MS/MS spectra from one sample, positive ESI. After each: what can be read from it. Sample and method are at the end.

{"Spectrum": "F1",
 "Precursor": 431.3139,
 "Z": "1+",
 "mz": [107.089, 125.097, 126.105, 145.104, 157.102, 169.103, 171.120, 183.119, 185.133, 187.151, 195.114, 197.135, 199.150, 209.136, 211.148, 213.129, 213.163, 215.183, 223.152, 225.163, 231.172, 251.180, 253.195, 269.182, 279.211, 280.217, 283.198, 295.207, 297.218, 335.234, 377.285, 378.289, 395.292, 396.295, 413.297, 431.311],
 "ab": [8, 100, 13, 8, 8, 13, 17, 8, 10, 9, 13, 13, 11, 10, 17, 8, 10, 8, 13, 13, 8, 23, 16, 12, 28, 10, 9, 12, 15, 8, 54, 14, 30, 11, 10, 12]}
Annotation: Assigned ions: 395.292 C27H39O2+, 377.285 C27H37O+, 211.148 C16H19+, 125.097 C8H13O+. Ion formula C27H43O4+; adduct and structure open. Estimated probability 0.97. RT = 4.8 min

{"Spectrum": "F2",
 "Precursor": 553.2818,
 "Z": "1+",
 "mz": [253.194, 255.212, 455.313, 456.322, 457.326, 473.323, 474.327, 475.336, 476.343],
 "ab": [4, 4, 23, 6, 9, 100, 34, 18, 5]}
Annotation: Fragments: 473.323 C27H46NaO5+, 457.326 C27H46NaO4+, 455.313 C27H44NaO4+. C27H46NaO8S+; most likely C27H46O8S as [M+Na]+. No structure assigned. Class: Steroids and steroid derivatives. Estimated probability 0.93. RT = 4.7 min

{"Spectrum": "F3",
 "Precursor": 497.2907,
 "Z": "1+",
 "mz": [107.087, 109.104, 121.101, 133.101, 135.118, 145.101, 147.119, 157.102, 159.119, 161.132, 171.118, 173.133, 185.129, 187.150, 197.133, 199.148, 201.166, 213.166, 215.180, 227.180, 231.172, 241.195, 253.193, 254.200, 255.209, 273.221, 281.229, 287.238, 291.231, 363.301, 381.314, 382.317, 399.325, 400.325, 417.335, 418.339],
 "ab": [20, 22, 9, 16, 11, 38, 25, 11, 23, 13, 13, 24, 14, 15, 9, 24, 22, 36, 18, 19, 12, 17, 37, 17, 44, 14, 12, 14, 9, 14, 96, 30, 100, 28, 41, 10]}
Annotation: Fragments: 417.335 C27H45O3+, 399.325 C27H43O2+, 255.209 C19H27+. Ion formula C27H45O6S+; adduct and structure open. Class: Steroids and steroid derivatives. Estimated probability 1.00. RT = 4.8 min

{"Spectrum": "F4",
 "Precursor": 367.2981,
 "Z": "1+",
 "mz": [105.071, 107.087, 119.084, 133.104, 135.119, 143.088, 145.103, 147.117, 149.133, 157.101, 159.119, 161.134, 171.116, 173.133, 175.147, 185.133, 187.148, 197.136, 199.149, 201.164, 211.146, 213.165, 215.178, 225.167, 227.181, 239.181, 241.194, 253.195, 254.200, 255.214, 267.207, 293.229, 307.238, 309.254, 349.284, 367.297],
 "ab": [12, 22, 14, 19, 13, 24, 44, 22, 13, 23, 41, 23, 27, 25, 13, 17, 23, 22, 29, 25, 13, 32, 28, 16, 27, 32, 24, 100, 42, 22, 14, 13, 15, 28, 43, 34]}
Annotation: Fragments: 309.254 C23H33+, 253.195 C19H25+, 239.181 C18H23+, 215.178 C16H23+, 213.165 C16H21+, 199.149 C15H19+. Ion formula C26H39O+; adduct and structure open. Class: Steroids and steroid derivatives. Estimated probability 0.91. RT = 5.4 min

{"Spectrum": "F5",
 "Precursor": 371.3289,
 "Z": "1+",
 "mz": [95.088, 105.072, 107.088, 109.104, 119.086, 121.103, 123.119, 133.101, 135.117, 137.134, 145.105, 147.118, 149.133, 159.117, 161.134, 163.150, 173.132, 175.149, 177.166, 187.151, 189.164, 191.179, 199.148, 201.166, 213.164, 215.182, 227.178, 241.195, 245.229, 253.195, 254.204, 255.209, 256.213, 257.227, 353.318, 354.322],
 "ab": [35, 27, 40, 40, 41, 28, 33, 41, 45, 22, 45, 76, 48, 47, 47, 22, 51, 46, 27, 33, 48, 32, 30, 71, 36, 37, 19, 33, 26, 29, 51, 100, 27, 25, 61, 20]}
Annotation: Fragments: 353.318 C26H41+, 255.209 C19H27+, 189.164 C14H21+, 173.132 C13H17+, 159.117 C12H15+, 149.133 C11H17+. Ion formula C26H43O+; adduct and structure open. Class: Steroids and steroid derivatives. Estimated probability 0.98. RT = 5.7 min

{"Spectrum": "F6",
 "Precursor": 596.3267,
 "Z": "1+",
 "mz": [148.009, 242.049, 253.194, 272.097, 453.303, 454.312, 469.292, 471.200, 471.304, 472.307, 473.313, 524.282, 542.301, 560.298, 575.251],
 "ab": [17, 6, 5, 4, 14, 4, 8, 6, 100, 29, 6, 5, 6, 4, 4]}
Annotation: Main product ions: 471.304 C27H44NaO5+, 272.097 C12H18NO4S+, 242.049 C10H12NO4S+. C29H51NNaO8S+; most likely C29H51NO8S as [M+Na]+. No structure assigned. Class: Steroids and steroid derivatives. Estimated probability 0.93. RT = 4.4 min.
Chance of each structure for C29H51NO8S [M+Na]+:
CC(CCC(O)C(C)C1C(O)CC2C3C(O)CC4CC(O)CCC4(C)C3CCC21C)C(=O)NCCS(=O)(=O)O (in silico) 0.07
CC(CCC(O)C(C)C1CCC2C3C(O)CC4CC(O)CCC4(C)C3CC(O)C12C)C(=O)NCCS(=O)(=O)O (in silico) 0.04
CC(CCCC(C)C1CC(O)C2C3CC(O)C4(O)CC(O)CCC4(C)C3CCC12C)C(=O)NCCS(=O)(=O)O 0.04
not listed 0.85

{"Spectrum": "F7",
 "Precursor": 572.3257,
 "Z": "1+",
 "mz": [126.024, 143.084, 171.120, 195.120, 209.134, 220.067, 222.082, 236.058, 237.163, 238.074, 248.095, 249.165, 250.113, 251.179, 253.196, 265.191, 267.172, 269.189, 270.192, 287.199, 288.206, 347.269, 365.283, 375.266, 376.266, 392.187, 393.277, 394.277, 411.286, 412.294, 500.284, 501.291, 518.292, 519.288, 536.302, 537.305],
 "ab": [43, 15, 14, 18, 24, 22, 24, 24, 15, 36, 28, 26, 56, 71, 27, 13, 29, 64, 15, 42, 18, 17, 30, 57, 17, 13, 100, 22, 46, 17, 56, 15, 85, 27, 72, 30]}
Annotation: Ion formula C29H50NO8S+; adduct and structure open. Class: Steroids and steroid derivatives. Estimated probability 0.99. RT = 4.1 min

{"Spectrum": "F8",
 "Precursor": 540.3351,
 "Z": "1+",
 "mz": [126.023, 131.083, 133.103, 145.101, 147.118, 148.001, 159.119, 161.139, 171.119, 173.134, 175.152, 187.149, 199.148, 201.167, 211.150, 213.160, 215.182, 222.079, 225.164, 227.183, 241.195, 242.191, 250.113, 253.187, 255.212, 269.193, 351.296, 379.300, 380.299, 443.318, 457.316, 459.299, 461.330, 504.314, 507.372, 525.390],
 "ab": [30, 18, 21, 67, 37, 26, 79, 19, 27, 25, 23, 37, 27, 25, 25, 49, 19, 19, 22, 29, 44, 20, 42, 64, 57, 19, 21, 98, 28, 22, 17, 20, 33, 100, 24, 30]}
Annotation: Assigned ions: 504.314 C29H46NO4S+, 241.195 C18H25+, 187.149 C14H19+, 159.119 C9H19S+, 145.101 C11H13+, 126.023 C2H8NO3S+. Ion formula C29H50NO6S+; adduct and structure open. Class: Steroids and steroid derivatives. Estimated probability 0.99. RT = 4.9 min.
Chance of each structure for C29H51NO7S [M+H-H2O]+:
CC(CCCC(C)C1CCC2C3C(O)CC4CC(O)CCC4(C)C3CC(O)C12C)C(=O)NCCS(=O)(=O)O 0.26
not listed 0.74

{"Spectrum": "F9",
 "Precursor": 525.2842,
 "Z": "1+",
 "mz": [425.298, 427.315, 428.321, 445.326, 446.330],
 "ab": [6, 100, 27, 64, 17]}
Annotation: Fragments: 445.326 C26H46NaO4+, 427.315 C26H44NaO3+. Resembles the [M+Na]+ spectrum of a known compound (CC(CCC(CCO)OS(=O)(=O)O)C1CCC2C3C(O)CC4CC(O)CCC4(C)C3CC(O)C12C, m/z 541.2806); the precursor differs by -O. That gives C26H46O7S ([M+Na]+). Suggests one oxygen fewer (a deoxy form). The link is tentative. RT = 5.0 min

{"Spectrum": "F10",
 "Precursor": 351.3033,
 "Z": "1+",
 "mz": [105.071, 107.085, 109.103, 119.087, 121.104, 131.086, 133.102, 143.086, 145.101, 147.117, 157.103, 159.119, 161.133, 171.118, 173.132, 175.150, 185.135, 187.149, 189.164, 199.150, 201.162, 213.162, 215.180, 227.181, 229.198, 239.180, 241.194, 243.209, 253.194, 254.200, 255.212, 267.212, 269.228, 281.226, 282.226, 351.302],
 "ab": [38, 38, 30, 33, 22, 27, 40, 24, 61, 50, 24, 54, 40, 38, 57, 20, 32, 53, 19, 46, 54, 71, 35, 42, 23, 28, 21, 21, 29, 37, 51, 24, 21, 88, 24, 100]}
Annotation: Main product ions: 281.226 C21H29+, 213.162 C16H21+, 145.101 C11H13+. Ion formula C26H39+; adduct and structure open. Class: Steroids and steroid derivatives. Estimated probability 0.94. RT = 5.0 min

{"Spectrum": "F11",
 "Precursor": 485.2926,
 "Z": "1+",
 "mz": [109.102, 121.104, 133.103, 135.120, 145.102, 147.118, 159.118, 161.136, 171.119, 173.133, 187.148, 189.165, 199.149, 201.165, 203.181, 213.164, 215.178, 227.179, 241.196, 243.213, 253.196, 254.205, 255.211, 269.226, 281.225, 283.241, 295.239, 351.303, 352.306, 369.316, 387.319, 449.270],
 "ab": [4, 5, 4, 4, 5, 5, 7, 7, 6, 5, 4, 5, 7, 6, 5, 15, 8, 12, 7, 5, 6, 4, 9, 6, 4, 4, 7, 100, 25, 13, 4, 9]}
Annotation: Fragments: 369.316 C23H45OS+, 255.211 C19H27+, 227.179 C17H23+, 213.164 C16H21+. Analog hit: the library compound | CC(CCC(CCO)OS(=O)(=O)O)C1CCC2C3C(O)CC4CC(O)CCC4(C)C3CC(O)C12C | [M+H-H2O]+ | delta -15.9949 | -O. Ion formula C26H45O6S+. The formula is firmer than the structure. RT = 5.0 min

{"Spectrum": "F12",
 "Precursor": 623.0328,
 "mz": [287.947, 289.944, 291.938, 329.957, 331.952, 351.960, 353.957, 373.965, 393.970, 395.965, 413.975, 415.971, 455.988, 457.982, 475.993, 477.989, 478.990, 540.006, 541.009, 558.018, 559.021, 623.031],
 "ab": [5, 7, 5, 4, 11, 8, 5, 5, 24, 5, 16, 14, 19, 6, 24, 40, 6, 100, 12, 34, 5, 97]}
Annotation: Not annotated. RT = 5.3 min

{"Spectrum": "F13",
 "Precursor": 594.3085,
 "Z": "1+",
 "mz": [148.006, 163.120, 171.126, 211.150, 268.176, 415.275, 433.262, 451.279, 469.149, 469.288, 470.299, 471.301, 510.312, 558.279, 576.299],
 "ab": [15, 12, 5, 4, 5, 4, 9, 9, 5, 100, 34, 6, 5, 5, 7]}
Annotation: Fragment formulas: 576.299 C29H47NNaO7S+, 469.288 C27H42NaO5+, 268.176 C11H26NO6+, 148.006 C4H6NO3S+. C29H49NNaO8S+; most likely C29H49NO8S as [M+Na]+. No structure assigned. Class: Steroids and steroid derivatives. Estimated probability 0.91. RT = 4.1 min

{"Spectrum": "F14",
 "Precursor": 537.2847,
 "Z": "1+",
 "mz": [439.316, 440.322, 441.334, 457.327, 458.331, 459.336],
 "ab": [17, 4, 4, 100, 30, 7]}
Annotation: Main product ions: 457.327 C27H46NaO4+, 441.334 C27H46NaO3+, 439.316 C27H44NaO3+. C27H46NaO7S+; most likely C27H46O7S as [M+Na]+. No structure assigned. Class: Steroids and steroid derivatives. Estimated probability 0.99. RT = 5.1 min

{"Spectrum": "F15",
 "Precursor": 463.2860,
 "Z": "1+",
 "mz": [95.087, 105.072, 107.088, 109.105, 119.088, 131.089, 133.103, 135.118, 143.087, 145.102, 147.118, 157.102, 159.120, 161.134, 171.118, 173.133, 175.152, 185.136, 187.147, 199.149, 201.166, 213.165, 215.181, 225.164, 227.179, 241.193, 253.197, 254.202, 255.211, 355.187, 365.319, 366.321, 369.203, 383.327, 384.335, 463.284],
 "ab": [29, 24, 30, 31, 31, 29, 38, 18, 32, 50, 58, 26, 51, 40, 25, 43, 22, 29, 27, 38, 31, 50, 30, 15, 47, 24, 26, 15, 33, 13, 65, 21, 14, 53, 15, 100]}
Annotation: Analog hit: CARP toxin | CC(CCCC(CO)COS(=O)(=O)O)C1CCC2C3C(O)CC4CC(O)CCC4(C)C3CC(O)C12C | [M+H-2H2O]+ | delta -34.0055 | -H2O2. Ion formula C27H43O4S+. Treat the relationship as a lead only. RT = 5.3 min

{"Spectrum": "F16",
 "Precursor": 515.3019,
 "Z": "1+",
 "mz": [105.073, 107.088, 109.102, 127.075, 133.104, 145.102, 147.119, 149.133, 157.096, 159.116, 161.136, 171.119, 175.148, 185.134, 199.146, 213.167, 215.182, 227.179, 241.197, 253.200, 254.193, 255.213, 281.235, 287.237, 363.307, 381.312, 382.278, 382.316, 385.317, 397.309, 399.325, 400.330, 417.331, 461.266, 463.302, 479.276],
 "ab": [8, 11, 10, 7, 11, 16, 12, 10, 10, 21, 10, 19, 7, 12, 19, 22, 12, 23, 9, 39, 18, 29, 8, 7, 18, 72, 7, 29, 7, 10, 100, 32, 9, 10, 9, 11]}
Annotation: Peaks explained: 399.325 C24H47O2S+, 255.213 C16H31S+, 253.200 C16H29S+, 227.179 C17H23+, 213.167 C13H25S+, 159.116 C12H15+. Ion formula C27H47O7S+; adduct and structure open. Class: Steroids and steroid derivatives. Estimated probability 1.00. RT = 4.8 min

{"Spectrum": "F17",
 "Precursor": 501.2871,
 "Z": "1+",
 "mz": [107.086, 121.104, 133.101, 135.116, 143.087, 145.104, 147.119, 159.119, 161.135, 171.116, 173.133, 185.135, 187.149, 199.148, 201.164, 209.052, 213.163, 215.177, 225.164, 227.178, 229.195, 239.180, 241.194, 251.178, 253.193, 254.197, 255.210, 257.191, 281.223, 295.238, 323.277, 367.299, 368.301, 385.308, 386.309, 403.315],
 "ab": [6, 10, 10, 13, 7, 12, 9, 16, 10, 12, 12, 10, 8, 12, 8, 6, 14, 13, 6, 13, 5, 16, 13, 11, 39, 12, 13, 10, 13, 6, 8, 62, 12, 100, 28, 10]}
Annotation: Assigned ions: 367.299 C23H43OS+, 253.193 C19H25+. [M+H-H2O]+ of C26H46O8S; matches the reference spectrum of S(=O)(=O)(O)OC(CCO)CCC(C)C1CCC2C3C(O)CC4CC(O)CCC4(C)C3CC(O)C12C. Class: Lipids and lipid-like molecules > Steroids and steroid derivatives. RT = 4.6 min

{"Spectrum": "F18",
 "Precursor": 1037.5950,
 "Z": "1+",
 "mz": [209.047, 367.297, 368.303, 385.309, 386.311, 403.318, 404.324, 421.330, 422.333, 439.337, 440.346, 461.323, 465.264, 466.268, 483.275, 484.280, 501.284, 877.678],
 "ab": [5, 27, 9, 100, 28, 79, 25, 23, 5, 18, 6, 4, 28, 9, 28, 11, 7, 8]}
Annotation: Fragments: 403.318 C26H43O3+, 367.297 C26H39O+. Ion formula C52H93O16S2+; adduct and structure open. Class: Steroids and steroid derivatives. Estimated probability 0.99. RT = 4.6 min.
Chance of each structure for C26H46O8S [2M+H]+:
CC(CCC(CCO)OS(=O)(=O)O)C1CCC2C3C(O)CC4CC(O)CCC4(C)C3CC(O)C12C 0.30
CC(CCC(O)CCOS(=O)(=O)O)C1CCC2C3C(O)CC4CC(O)CCC4(C)C3CC(O)C12C (in silico) 0.03
not listed 0.67

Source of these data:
Source given for the study: animalia
Instrument: maXis
Preparation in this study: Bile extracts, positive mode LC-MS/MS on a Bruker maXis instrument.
Method: positive mode LC-MS/MS, maXis
Material: bile
Data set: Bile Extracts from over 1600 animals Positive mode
